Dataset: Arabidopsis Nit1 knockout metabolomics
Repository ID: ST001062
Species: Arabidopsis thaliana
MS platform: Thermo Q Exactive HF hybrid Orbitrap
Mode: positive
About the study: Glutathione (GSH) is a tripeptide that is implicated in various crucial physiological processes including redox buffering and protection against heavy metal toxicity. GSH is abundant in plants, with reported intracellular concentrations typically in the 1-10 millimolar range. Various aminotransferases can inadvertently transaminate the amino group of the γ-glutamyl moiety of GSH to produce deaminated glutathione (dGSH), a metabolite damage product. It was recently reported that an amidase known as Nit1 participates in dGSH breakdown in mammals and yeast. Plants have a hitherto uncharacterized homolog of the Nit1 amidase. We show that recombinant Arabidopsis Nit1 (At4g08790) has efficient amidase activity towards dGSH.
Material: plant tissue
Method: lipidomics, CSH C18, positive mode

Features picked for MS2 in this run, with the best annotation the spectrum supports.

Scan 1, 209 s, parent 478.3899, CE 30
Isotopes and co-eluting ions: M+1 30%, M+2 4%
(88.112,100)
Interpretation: Ion formula C29H52NO4+; adduct and structure open.
Peaks: 88.112: C5H14N+

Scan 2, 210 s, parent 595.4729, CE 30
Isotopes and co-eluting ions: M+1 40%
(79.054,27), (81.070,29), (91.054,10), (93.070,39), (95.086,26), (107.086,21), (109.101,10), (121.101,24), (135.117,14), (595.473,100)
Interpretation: Ion formula C39H63O4+; adduct and structure open. Likely class: Glycerolipids.
Peaks: 595.473: precursor | 135.117: C10H15+ | 109.101: C8H13+ | 107.086: C8H11+ | 95.086: C7H11+ | 93.070: C7H9+ | 91.054: C7H7+ | 81.070: C6H9+ | 79.054: C6H7+

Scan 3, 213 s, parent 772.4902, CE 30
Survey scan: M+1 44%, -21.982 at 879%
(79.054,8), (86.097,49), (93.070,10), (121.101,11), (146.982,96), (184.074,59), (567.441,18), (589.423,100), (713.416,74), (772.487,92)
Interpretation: Likely formula C42H72NO8P ([M+Na]+, ion C42H72NNaO8P+). Likely class: Glycerophospholipids.
Peaks: 772.487: precursor | 713.416: C39H63NaO8P+ loss of C3H9N | 567.441: C37H59O4+ | 146.982: C2H5NaO4P+ | 93.070: C7H9+ | 86.097: C5H12N+ | 79.054: C6H7+
